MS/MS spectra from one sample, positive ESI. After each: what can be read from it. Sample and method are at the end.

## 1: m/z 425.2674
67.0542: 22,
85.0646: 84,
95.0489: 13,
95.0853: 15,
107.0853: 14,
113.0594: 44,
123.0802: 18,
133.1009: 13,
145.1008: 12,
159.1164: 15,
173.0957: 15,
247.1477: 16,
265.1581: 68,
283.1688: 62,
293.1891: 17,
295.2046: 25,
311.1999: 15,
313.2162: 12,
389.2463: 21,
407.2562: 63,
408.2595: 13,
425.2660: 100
Tentative composition C27H37O4+. Estimated probability 0.83. tR 4.8 min.
Fragment ions: 425.2660 C27H37O4+ (precursor) | 407.2562 C27H35O3+ (loss of H2O) | 389.2463 C27H33O2+ (loss of 2 H2O) | 313.2162 C21H29O2+ | 311.1999 C21H27O2+ | 295.2046 C21H27O+ | 293.1891 C21H25O+ | 283.1688 C19H23O2+ | 265.1581 C19H21O+ | 247.1477 C19H19+ | 173.0957 C12H13O+ | 159.1164 C12H15+ | 145.1008 C11H13+ | 133.1009 C10H13+ | 123.0802 C8H11O+ | 113.0594 C6H9O2+ | 107.0853 C8H11+ | 95.0853 C7H11+ | 95.0489 C6H7O+ | 85.0646 C5H9O+ | 67.0542 C5H7+

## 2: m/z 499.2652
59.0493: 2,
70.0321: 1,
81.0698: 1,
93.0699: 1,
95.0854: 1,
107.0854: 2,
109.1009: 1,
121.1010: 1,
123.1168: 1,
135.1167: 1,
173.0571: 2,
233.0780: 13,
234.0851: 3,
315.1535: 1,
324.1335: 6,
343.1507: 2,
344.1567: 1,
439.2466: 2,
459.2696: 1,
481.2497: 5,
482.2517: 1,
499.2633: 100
Ion C27H40NaO7+, likely [M+Na]+ of C27H40O7; structure open. Estimated probability 0.93. tR 4.9 min.
Fragment ions: 499.2633 C27H40NaO7+ (precursor) | 439.2466 C27H35O5+ (loss of H5NaO2) | 343.1507 C18H24NaO5+ | 324.1335 C18H21NaO4+• | 234.0851 C11H15NaO4+• | 233.0780 C11H14NaO4+ | 173.0571 C9H10NaO2+ | 135.1167 C10H15+ | 123.1168 C9H15+ | 109.1009 C8H13+ | 107.0854 C8H11+ | 95.0854 C7H11+ | 93.0699 C7H9+ | 81.0698 C6H9+ | 59.0493 C3H7O+

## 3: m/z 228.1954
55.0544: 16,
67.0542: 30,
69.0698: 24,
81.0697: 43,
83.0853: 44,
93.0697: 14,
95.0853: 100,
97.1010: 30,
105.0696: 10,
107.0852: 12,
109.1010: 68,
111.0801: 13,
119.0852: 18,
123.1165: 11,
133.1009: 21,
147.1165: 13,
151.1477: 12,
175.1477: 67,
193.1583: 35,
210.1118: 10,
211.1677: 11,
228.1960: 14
Ion formula C13H26NO2+; adduct and structure open. Class: Fatty Acyls. Estimated probability 1.00. tR 4.9 min.
Fragment ions: 228.1960 C13H26NO2+ (precursor) | 193.1583 C13H21O+ (loss of H2O + NH3) | 175.1477 C13H19+ (loss of 2 H2O + NH3) | 151.1477 C11H19+ (loss of C2H7NO2) | 147.1165 C11H15+ (loss of C2H11NO2) | 133.1009 C10H13+ (loss of C3H13NO2) | 123.1165 C9H15+ | 119.0852 C9H11+ | 111.0801 C7H11O+ | 109.1010 C8H13+ | 107.0852 C8H11+ | 105.0696 C8H9+ | 97.1010 C7H13+ | 95.0853 C7H11+ | 93.0697 C7H9+ | 83.0853 C6H11+ | 81.0697 C6H9+ | 69.0698 C5H9+ | 67.0542 C5H7+ | 55.0544 C4H7+

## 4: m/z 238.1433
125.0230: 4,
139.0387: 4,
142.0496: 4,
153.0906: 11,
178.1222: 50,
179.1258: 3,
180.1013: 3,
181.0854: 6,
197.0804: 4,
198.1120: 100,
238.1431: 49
Ion formula C13H20NO3+; adduct and structure open. Estimated probability 1.00. tR 4.9 min.
Fragment ions: 238.1431 C13H20NO3+ (precursor) | 198.1120 C10H16NO3+ (loss of C3H4) | 181.0854 C10H13O3+ (loss of C3H7N) | 178.1222 C11H16NO+ (loss of C2H4O2) | 153.0906 C9H13O2+ (loss of C4H7NO) | 142.0496 C6H8NO3+ (loss of C7H12) | 125.0230 C6H5O3+

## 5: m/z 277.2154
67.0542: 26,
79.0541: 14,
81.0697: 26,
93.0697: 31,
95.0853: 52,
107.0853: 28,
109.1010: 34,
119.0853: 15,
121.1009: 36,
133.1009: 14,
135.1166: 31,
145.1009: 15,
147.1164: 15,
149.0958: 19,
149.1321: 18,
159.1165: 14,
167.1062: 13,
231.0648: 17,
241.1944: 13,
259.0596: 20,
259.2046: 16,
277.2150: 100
Ion formula C18H29O2+; adduct and structure open. Class: Fatty Acyls. Estimated probability 1.00. tR 4.8 min.
Fragment ions: 277.2150 C18H29O2+ (precursor) | 259.2046 C18H27O+ (loss of H2O) | 241.1944 C18H25+ (loss of 2 H2O) | 167.1062 C10H15O2+ | 159.1165 C12H15+ | 149.1321 C11H17+ | 149.0958 C10H13O+ | 147.1164 C11H15+ | 145.1009 C11H13+ | 135.1166 C10H15+ | 133.1009 C10H13+ | 119.0853 C9H11+ | 109.1010 C8H13+ | 107.0853 C8H11+ | 95.0853 C7H11+ | 93.0697 C7H9+ | 81.0697 C6H9+ | 79.0541 C6H7+ | 67.0542 C5H7+

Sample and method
Source: Alternaria
Mass spectrometer: Q Exactive
Sample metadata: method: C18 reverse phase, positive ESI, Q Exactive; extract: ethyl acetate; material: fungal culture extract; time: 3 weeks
Data set: Chemical and Genetic Fungal Diversity
Tags: LCMS, ALTERNARIA
Repository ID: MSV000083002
